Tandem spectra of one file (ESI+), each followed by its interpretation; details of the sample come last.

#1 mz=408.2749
strong (>30%): 85.0285 [C4H5O2+] 408.2732 [precursor] 390.2648 [C23H36NO4+ loss of H2O]
medium (5-30%): 60.0812 [C3H10N+] 126.0218 187.1482 [C14H19+] 79.0544 [C6H7+] 105.0699 [C8H9+] 95.0855 [C7H11+] 93.0699 [C7H9+] 119.0856 [C9H11+] 117.0695 [C9H9+] 145.1011 [C11H13+] 81.0699 [C6H9+] 121.1010 [C9H13+] 131.0856 [C10H11+] 91.0542 [C7H7+] 67.0545 [C5H7+]
Interpretation: Lipid: CAR 16:4;O (C23H37NO5, [M+H]+). tR 267 s.

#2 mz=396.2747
strong (>30%): 58.0656 [C3H8N+] 396.2748 [precursor]
medium (5-30%): 85.0285 [C4H5O2+] 95.0855 [C7H11+] 81.0701 [C6H9+] 119.0853 [C9H11+] 175.1482 [C13H19+] 107.0855 [C8H11+] 133.1012 [C10H13+] 60.0812 [C3H10N+] 91.0543 [C7H7+] 378.3213 93.0697 [C7H9+] 67.0546 [C5H7+] 109.1013 [C8H13+] 105.0699 [C8H9+] 145.1014 [C11H13+] 71.0494 [C4H7O+]
Interpretation: The ion is C22H38NO5+. (p = 0.95). tR 291 s.

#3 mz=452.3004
strong (>30%): 452.3007 [precursor] 146.0964 [C10H12N+]
medium (5-30%): 85.0285 [C4H5O2+] 259.1805 60.0813 [C3H10N+] 105.0699 [C8H9+] 112.1119 [C7H14N+] 131.0856 [C10H11+] 95.0854 [C7H11+] 133.1012 [C10H13+] 119.0856 [C9H11+] 93.0699 [C7H9+] 79.0544 [C6H7+] 117.0699 [C9H9+] 107.0854 [C8H11+] 91.0542 [C7H7+] 144.1019 [C7H14NO2+] 213.1636 [C16H21+]
Interpretation: Level 3: CAR 18:4;O2 | C25H41NO6 | [M+H]+. Only the carbons, unsaturation and extra oxygens of the chain are known. tR 273 s.

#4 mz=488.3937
strong (>30%): 488.3951 [precursor] 85.0285 [C4H5O2+]
medium (5-30%): 83.0855 [C6H11+] 95.0855 [C7H11+] 69.0701 [C5H9+] 60.0811 [C3H10N+] 123.1167 [C9H15+] 97.1011 [C7H13+] 109.1013 [C8H13+] 81.0701 [C6H9+] 86.0966 [C5H12N+] 149.1324 [C11H17+] 137.1327 [C10H17+] 111.1163 [C8H15+] 273.2558 107.0851 [C8H11+] 161.1326 [C12H17+] 55.0548 [C4H7+]
Interpretation: Level 3: CAR 20:0;O2 | C27H53NO6 | [M+H]+. tR 294 s.

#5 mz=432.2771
strong (>30%): 126.0219 [C2H8NO3S+]
medium (5-30%): 95.0855 [C7H11+] 81.0700 [C6H9+] 208.0638 121.1011 [C9H13+] 83.0492 109.1012 [C8H13+] 69.0702 [C5H9+] 123.1168 [C9H15+] 247.2418 135.1168 [C10H15+] 83.0857 [C6H11+] 163.1114 [C11H15O+] 107.0855 [C8H11+] 137.1325 [C10H17+] 57.0703 [C4H9+] 414.2679 289.2509
Interpretation: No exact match. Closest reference: FA 18:2 amide of taurine ([M+H]+ 388.2516), shifted by +44.0262 (+C2H4O). Formula C22H41NO5S, [M+H]+. The link is tentative. tR 255 s.

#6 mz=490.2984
strong (>30%): 126.0219 [C2H8NO3S+] 255.2106 [C19H27+] 490.2986 [precursor] 83.0856 [C6H11+] 365.2838 [C26H37O+ loss of C2H7NO3S] 309.2574 234.0795 [C9H16NO4S+] 159.1167 [C12H15+] 227.1793 [C17H23+] 147.1167 [C11H15+] 145.1011 [C11H13+] 121.1011 [C9H13+] 161.1324 [C12H17+] 95.0854 [C7H11+] 213.1634 [C16H21+] 107.0854 [C8H11+] 236.0952 55.0547 [C4H7+]
Interpretation: Level 3: related to the [M+H-2H2O]+ ion of (((7a,12b)-7,12-dihydroxy-24-oxocholan-24-yl)amino)ethanesulfonic acid, CC(CCC(=O)NCCS(=O)(=O)O)C1CCC2C3C(O)CC4CCCCC4(C)C3CC(O)C12C, with +C2H2 (+26.0157 Da). Ion formula C28H44NO4S+. Treat the relationship as a lead only. tR 293 s.

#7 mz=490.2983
strong (>30%): 490.2983 [precursor] 126.0219 [C2H8NO3S+] 365.2838 [C26H37O+ loss of C2H7NO3S] 159.1168 [C12H15+] 227.1793 [C17H23+] 145.1011 [C11H13+] 253.1950 [C19H25+] 347.2740 [C26H35+ loss of C2H9NO4S] 236.0948 [C9H18NO4S+]
medium (5-30%): 83.0856 [C6H11+] 213.1638 [C16H21+] 95.0855 [C7H11+] 255.1740 [C18H23O+] 241.1953 [C18H25+] 208.0637 [C7H14NO4S+] 171.1171 [C13H15+] 107.0855 [C8H11+] 81.0700 [C6H9+]
Interpretation: The ion is C28H44NO4S+. (p = 0.94). tR 269 s.

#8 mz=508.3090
strong (>30%): 490.2985 [C28H44NO4S+ loss of H2O] 170.0480 [C4H12NO4S+] 126.0219 [C2H8NO3S+] 365.2836 [C26H37O+ loss of C2H9NO4S] 227.1795 [C17H23+] 236.0953 [C9H18NO4S+] 145.1011 [C11H13+] 159.1168 [C12H15+] 138.0219 [C3H8NO3S+] 253.1951 [C19H25+]
medium (5-30%): 213.1640 [C16H21+] 83.0857 [C6H11+] 104.1068 [C5H14NO+] 508.3098 [precursor] 107.0855 [C8H11+] 339.2691 [C24H35O+ loss of C4H11NO4S] 201.1640 [C15H21+] 199.1479 [C15H19+]
Interpretation: C28H46NO5S+; most likely C28H49NO7S as [M+H-2H2O]+. No structure assigned. (p = 0.83). tR 271 s.
Possible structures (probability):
8% CC(CCCCC(=O)NCCS(=O)(=O)O)C1CCC2C3C(O)CC4CC(O)CCC4(C)C3CC(O)C12C as [M+H-2H2O]+ (in silico)
6% CCC(CC(C)C1CCC2C3C(O)CC4CC(O)CCC4(C)C3CC(O)C12C)C(=O)NCCS(=O)(=O)O as [M+H-2H2O]+ (in silico)
5% CC(CCC=CC(=O)NCCS(=O)(=O)O)C1CCC2C3C(O)CC4CC(O)CCC4(C)C3CCC12C as [M+H-H2O]+
81% other

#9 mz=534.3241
strong (>30%): 253.1950 [C19H25+] 335.2730 [C25H35+ loss of C5H13NO5S] 516.3136 [C30H46NO4S+ loss of H2O] 255.2107 [C19H27+] 126.0218 [C2H8NO3S+] 109.1012 [C8H13+] 159.1169 [C12H15+]
medium (5-30%): 145.1011 [C11H13+] 391.2997 [C28H39O+ loss of C2H9NO4S] 147.1167 [C11H15+] 121.1010 [C9H13+] 227.1791 [C17H23+] 135.1167 [C10H15+] 262.1103 [C11H20NO4S+] 213.1639 [C16H21+] 143.0854 [C11H11+] 171.1167 [C13H15+] 133.1010 [C10H13+]
Interpretation: Formula only (level 4): ion C30H48NO5S+; adduct uncertain. tR 287 s.

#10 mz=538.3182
strong (>30%): 502.3002 [C29H44NO4S+ loss of 2 H2O] 148.0039 267.2104 [C20H27+] 377.2837 [C27H37O+ loss of C2H11NO5S] 349.2886 [C26H37+ loss of C3H11NO6S]
medium (5-30%): 95.0855 [C7H11+] 104.1070 [C5H14NO+] 159.1167 [C12H15+] 279.2112 [C21H27+] 145.1011 [C11H13+] 253.1949 [C19H25+] 199.1479 [C15H19+] 321.2574 [C24H33+] 251.1792 [C19H23+] 126.0218 [C2H8NO3S+] 185.1324 [C14H17+] 171.1168 [C13H15+] 173.1328 [C13H17+]
Interpretation: The ion is C29H48NO6S+. Class: Steroids and steroid derivatives. (p = 0.99). tR 278 s.

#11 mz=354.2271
strong (>30%): 133.1011 [C10H13+] 354.2274 [precursor] 107.0855 [C8H11+] 105.0699 [C8H9+]
medium (5-30%): 60.0812 [C3H10N+] 85.0285 [C4H5O2+] 91.0542 [C7H7+] 81.0700 [C6H9+] 109.1012 [C8H13+] 67.0545 [C5H7+] 144.1019 [C7H14NO2+] 93.0699 [C7H9+] 79.0544 [C6H7+] 151.1117 [C10H15O+] 147.1168 [C11H15+]
weak (<5%): 123.1167 [C9H15+] 295.1541 211.1481
Interpretation: C19H32NO5+; most likely C19H31NO5 as [M+H]+. No structure assigned. Class: Fatty Acyls. (p = 0.91). tR 261 s.
Possible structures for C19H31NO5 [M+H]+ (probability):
18% CCC=CCC1C(=O)CCC1CC(=O)OC(CC(=O)[O-])C[N+](C)(C)C (in silico)
82% other

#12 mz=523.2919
strong (>30%): 70.0654 [C4H8N+] 229.1547 [C11H21N2O3+] 263.1390 [C14H19N2O3+] 120.0808 [C8H10N+]
medium (5-30%): 86.0965 [C5H12N+] 233.1646 [C14H21N2O+] 267.1490 [C17H19N2O+]
weak (<5%): 159.0917
Interpretation: The ion is C29H39N4O5+. (p = 0.99). tR 249 s.

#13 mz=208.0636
strong (>30%): 126.0219 [C2H8NO3S+ loss of C5H6O] 208.0637 [precursor]
medium (5-30%): 55.0547 [C4H7+ loss of C3H7NO4S]
weak (<5%): 83.0492 [C5H7O+ loss of C2H7NO3S] 108.0113
Interpretation: The ion is C7H14NO4S+. (p = 1.00). tR 256 s.
Possible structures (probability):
8% C=CCCC(=O)NCCS(=O)(=O)O as [M+H]+ (in silico)
4% 2-(4-hydroxypentanoylamino)ethanesulfonic acid, CC(O)CCC(=O)NCCS(=O)(=O)O as [M+H-H2O]+
88% other

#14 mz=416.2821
strong (>30%): 126.0219 [C2H8NO3S+]
medium (5-30%): 69.0702 [C5H9+] 416.2828 [precursor] 95.0855 [C7H11+] 83.0856 [C6H11+] 123.1167 [C9H15+] 109.1012 [C8H13+] 81.0700 [C6H9+] 97.1012 [C7H13+] 291.2682 [C20H35O+ loss of C2H7NO3S] 57.0703 [C4H9+] 111.1167 [C8H15+] 55.0547 [C4H7+]
weak (<5%): 121.1011 [C9H13+] 137.1324 [C10H17+] 273.2577 [C20H33+ loss of C2H9NO4S] 107.0856 135.1167
Interpretation: The ion is C22H42NO4S+. Class: Fatty Acyls. (p = 0.99). tR 260 s.

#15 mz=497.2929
strong (>30%): 399.3256 [C27H43O2+ loss of H2O4S] 381.3150 417.3359 [C27H45O3+ loss of SO3]
medium (5-30%): 145.1011 [C11H13+] 109.1012 [C8H13+] 159.1168 [C12H15+] 81.0701 [C6H9+] 107.0855 [C8H11+] 253.1948 [C19H25+] 255.2108 [C19H27+] 95.0855 [C7H11+] 147.1167 [C11H15+] 363.3049 213.1639 [C16H21+] 173.1324 [C13H17+] 199.1480 [C15H19+] 227.1791 [C17H23+] 135.1168 [C10H15+]
Interpretation: The ion is C27H45O6S+. Class: Steroids and steroid derivatives. (p = 1.00). tR 276 s.

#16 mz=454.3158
strong (>30%): 454.3160 [precursor] 85.0285 [C4H5O2+]
medium (5-30%): 60.0812 [C3H10N+] 95.0855 [C7H11+] 93.0700 [C7H9+] 81.0701 [C6H9+] 119.0856 [C9H11+] 79.0545 [C6H7+] 67.0545 [C5H7+] 135.1166 [C10H15+] 107.0856 [C8H11+] 145.1010 [C11H13+] 121.1013 [C9H13+] 109.1011 [C8H13+] 133.1010 [C10H13+] 91.0541 [C7H7+] 131.0853 [C10H11+] 159.1168 [C12H15+]
Interpretation: Level 3: CAR 18:3;O2 | C25H43NO6 | [M+H]+. Only the carbons, unsaturation and extra oxygens of the chain are known. tR 276 s.

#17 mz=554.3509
strong (>30%): 518.3293 126.0219 [C2H8NO3S+] 393.3147 [C28H41O+ loss of C2H11NO5S] 253.1953 [C19H25+] 145.1013 [C11H13+] 159.1172 [C12H15+]
medium (5-30%): 255.2112 [C19H27+] 213.1628 [C16H21+] 227.1797 [C17H23+] 69.0702 [C5H9+] 95.0854 [C7H11+] 199.1478 [C15H19+] 264.1259 185.1324 [C14H17+] 121.1011 [C9H13+] 241.1950 [C18H25+] 171.1166 [C13H15+] 119.0855 [C9H11+]
Interpretation: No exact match. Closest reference: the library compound, CC(CCC(=O)NCCS(=O)(=O)O)C1CCC2C3CCC4CC(O)CCC4(C)C3CC(=O)C12C ([M+H]+ 498.2884), shifted by +56.0626 (+C4H8). Ion C30H52NO6S+, neutral C30H51NO6S. The link is tentative. tR 289 s.

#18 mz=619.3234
strong (>30%): 302.1498 [C16H20N3O3+] 70.0654 [C4H8N+]
medium (5-30%): 120.0808 [C8H10N+] 86.0964 [C5H12N+] 205.0973 [C11H13N2O2+] 188.0705 [C11H10NO2+]
weak (<5%): 159.0914 242.1494 183.1489 217.1342 171.1131 341.2149 72.0811 263.1361 245.1278 449.2199 130.0644
Interpretation: The ion is C33H43N6O6+. (p = 1.00). tR 254 s.

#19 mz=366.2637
strong (>30%): 85.0285 [C4H5O2+] 366.2640 [precursor]
medium (5-30%): 60.0812 [C3H10N+] 95.0855 [C7H11+] 121.1011 [C9H13+] 81.0700 [C6H9+] 93.0699 [C7H9+] 107.0855 [C8H11+] 163.1481 [C12H19+] 67.0546 [C5H7+] 157.0495 [C7H9O4+]
weak (<5%): 144.1017 [C7H14NO2+] 109.1011 [C8H13+] 187.1480 [C14H19+ loss of C7H17NO4] 79.0544 145.1013 205.1588 131.0851
Interpretation: Level 3: CAR 14:3 | C21H35NO4 | [M+H]+. The chain is known only by its carbons and double bonds. tR 305 s.

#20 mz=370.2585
strong (>30%): 370.2585 [precursor] 95.0855 [C7H11+] 85.0285 [C4H5O2+]
medium (5-30%): 191.1430 [C13H19O+ loss of C7H17NO4] 109.1012 [C8H13+] 163.1481 [C12H19+] 149.1325 [C11H17+] 85.0648 [C5H9O+] 209.1532 [C13H21O2+ loss of C7H15NO3] 126.0218 245.1895 [C17H25O+ loss of C3H11NO4] 107.0855 [C8H11+] 60.0812 [C3H10N+] 121.1011 [C9H13+] 123.1167 [C9H15+] 93.0698 [C7H9+] 81.0699 [C6H9+] 71.0494 [C4H7O+]
Interpretation: Level 3: CAR 13:2;O | C20H35NO5 | [M+H]+. Only the carbons, unsaturation and extra oxygens of the chain are known. tR 262 s.

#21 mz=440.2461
strong (>30%): 122.0270 [C3H8NO2S+] 196.0966 [C10H14NO3+] 168.1020 [C9H14NO2+] 131.0855 [C10H11+] 93.0698 [C7H9+] 117.0698 [C9H9+] 159.1168 [C12H15+] 81.0700 [C6H9+] 91.0542 [C7H7+] 119.0855 [C9H11+] 105.0699 [C8H9+]
medium (5-30%): 133.1011 [C10H13+] 145.1011 [C11H13+] 67.0545 [C5H7+] 173.1325 [C13H17+] 121.1011 [C9H13+] 79.0544 [C6H7+] 95.0856 [C7H11+]
Interpretation: C23H38NO5S+; most likely C23H37NO5S as [M+H]+. No structure assigned. (p = 0.88). tR 273 s.

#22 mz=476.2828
strong (>30%): 126.0219 [C2H8NO3S+] 476.2835 [precursor] 351.2679 [C25H35O+ loss of C2H7NO3S] 255.2104 [C19H27+] 161.1324 [C12H17+] 159.1169 [C12H15+] 323.2730 [C24H35+ loss of C3H7NO4S] 95.0856 [C7H11+] 201.1637 [C15H21+] 81.0700 [C6H9+]
medium (5-30%): 220.0642 [C8H14NO4S+] 135.1168 [C10H15+] 215.1795 [C16H23+] 95.0492 [C6H7O+] 175.1479 [C13H19+] 121.1012 [C9H13+] 147.1170 [C11H15+] 133.1011 [C10H13+]
Interpretation: C27H42NO4S+; most likely C27H45NO6S as [M+H-2H2O]+. No structure assigned. (p = 0.76). tR 279 s.
Possible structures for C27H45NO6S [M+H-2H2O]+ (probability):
45% CC(C1CC1C(=O)NCCS(=O)(=O)O)C1CCC2C3C(O)CC4CC(O)CCC4(C)C3CCC12C
4% CC(C=CCC(=O)NCCS(=O)(=O)O)C1CCC2C3C(O)CC4CC(O)CCC4(C)C3CCC12C (in silico)
51% other

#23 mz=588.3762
strong (>30%): 70.0654 [C4H8N+] 229.1547 [C11H21N2O3+] 263.1391 [C14H19N2O3+] 86.0965 [C5H12N+]
medium (5-30%): 120.0808 [C8H10N+] 72.0811 [C4H10N+] 227.1752 [C12H23N2O2+] 199.1802 [C11H23N2O+] 215.1393 [C10H19N2O3+] 233.1653 [C14H21N2O+] 185.1646 [C10H21N2O+] 169.1336 [C9H17N2O+] 213.1595 [C11H21N2O2+] 184.0735 261.1598 [C15H21N2O2+] 328.2225 [C16H30N3O4+] 376.2236 [C20H30N3O4+] 197.1275
Interpretation: C31H50N5O6+; most likely C31H49N5O6 as [M+H]+. No structure assigned. Class: Polypeptides. (p = 0.95). tR 251 s.

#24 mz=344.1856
strong (>30%): 300.1957 [C19H26NO2+ loss of CO2] 344.1864 [precursor] 216.1384 [C14H18NO+ loss of C6H8O3] 215.1305 [C14H17NO+•]
medium (5-30%): 57.0695 [C4H9+] 242.1175 [C15H16NO2+ loss of C5H10O2] 326.1758 [C20H24NO3+ loss of H2O] 298.1801 [C19H24NO2+ loss of CH2O2] 155.0855 [C12H11+ loss of C8H15NO4] 85.0639 [C5H9O+] 129.0910 [C7H13O2+] 183.0803 [C13H11O+ loss of C7H15NO3] 239.1434 [C17H19O+ loss of C3H7NO3] 214.1226 [C14H16NO+ loss of C6H10O3] 171.1041 [C12H13N+•] 255.1612 62.0596 [C2H8NO+] 170.0960 [C12H12N+ loss of C8H14O4]
Interpretation: The ion is C20H26NO4+. (p = 0.99). tR 274 s.

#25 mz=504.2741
strong (>30%): 148.0038
medium (5-30%): 486.2643 [C26H41NNaO4S+ loss of H2O] 292.2635 [C19H34NO+] 81.0700 [C6H9+] 95.0856 [C7H11+] 86.0600 [C4H8NO+]
weak (<5%): 310.2737 [C19H36NO2+ loss of C7H7NaO3S] 361.2497 109.1012 504.2789 [precursor] 93.0700 104.1072 147.1167 121.1009 133.1014 60.0448 145.1014 274.2531
Interpretation: C26H43NNaO5S+; most likely C26H43NO5S as [M+Na]+. No structure assigned. Class: Steroids and steroid derivatives. (p = 0.91). tR 266 s.
Possible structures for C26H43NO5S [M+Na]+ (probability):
27% CC(CCC(=O)NCCS(=O)(=O)O)C1CCC2C3CC=C4CC(O)CCC4(C)C3CCC12C
4% CC(CCC(=O)NCCS(=O)(=O)O)C1CCC2C3C(O)CC4CC=CCC4(C)C3CCC12C (in silico)
3% CC(CCC(=O)NCCS(=O)(=O)O)C1CCC2C3CCC4CCCCC4(C)C3CC(=O)C12C (in silico)
66% other

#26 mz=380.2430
strong (>30%): 232.1179 [C10H18NO5+ loss of C11H16] 380.2430 [precursor] 85.0285 [C4H5O2+] 117.0698 [C9H9+] 60.0812 [C3H10N+]
medium (5-30%): 159.1168 [C12H15+] 131.0854 [C10H11+] 93.0699 [C7H9+] 91.0542 [C7H7+] 133.1010 [C10H13+] 81.0700 [C6H9+] 144.1019 [C7H14NO2+] 95.0855 [C7H11+] 79.0544 [C6H7+] 107.0855 [C8H11+] 105.0698 [C8H9+] 173.1324 [C13H17+] 177.1271 [C12H17O+]
Interpretation: CAR 14:4;O, C21H33NO5, [M+H]+; acylcarnitine by its class-specific fragments. Only the carbons, unsaturation and extra oxygens of the chain are known. tR 271 s.

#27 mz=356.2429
strong (>30%): 356.2430 [precursor] 135.1167 [C10H15+] 71.0494 [C4H7O+]
medium (5-30%): 85.0285 [C4H5O2+] 153.1274 [C10H17O+] 60.0812 [C3H10N+] 93.0699 [C7H9+] 107.0855 [C8H11+] 79.0544 [C6H7+] 81.0700 [C6H9+] 69.0702 [C5H9+] 109.1012 [C8H13+] 213.0760 [C10H13O5+ loss of C9H21N] 67.0545 [C5H7+] 144.1019 [C7H14NO2+] 97.0648 [C6H9O+] 297.1692 [C16H25O5+ loss of C3H9N] 95.0854 [C7H11+]
Interpretation: The ion is C19H34NO5+. (p = 1.00). tR 264 s.

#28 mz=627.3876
strong (>30%): 229.1547 [C11H21N2O3+] 70.0654 [C4H8N+] 272.1756 [C16H22N3O+] 300.1707 [C17H22N3O2+]
medium (5-30%): 255.1490 [C16H19N2O+] 328.2231 [C16H30N3O4+] 86.0965 [C5H12N+] 159.0916 [C10H11N2+] 187.0865 [C11H11N2O+] 200.1430 [C14H18N+] 72.0812 [C4H10N+] 399.2399 [C22H31N4O3+] 130.0651 [C9H8N+]
weak (<5%): 197.1285 [C10H17N2O2+] 169.1333 [C9H17N2O+] 227.1541 183.1494 141.1022
Interpretation: C33H51N6O6+; most likely C33H50N6O6 as [M+H]+. No structure assigned. Class: Polypeptides. (p = 0.98). tR 257 s.

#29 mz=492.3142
strong (>30%): 492.3138 [precursor] 126.0219 [C2H8NO3S+] 367.2995 [C26H39O+ loss of C2H7NO3S] 215.1794 [C16H23+] 201.1636 [C15H21+] 236.0951 [C9H18NO4S+] 175.1481 [C13H19+] 95.0855 [C7H11+] 161.1324 [C12H17+] 135.1167 [C10H15+] 147.1168 [C11H15+]
medium (5-30%): 107.0854 [C8H11+] 149.1325 [C11H17+] 121.1011 [C9H13+] 81.0700 [C6H9+] 109.1012 [C8H13+] 83.0856 [C6H11+] 133.1011 [C10H13+]
Interpretation: Level 4: C28H46NO4S+. tR 295 s.

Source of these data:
Source given for the study: environmental samples
Acquired on: Q Exactive
Method: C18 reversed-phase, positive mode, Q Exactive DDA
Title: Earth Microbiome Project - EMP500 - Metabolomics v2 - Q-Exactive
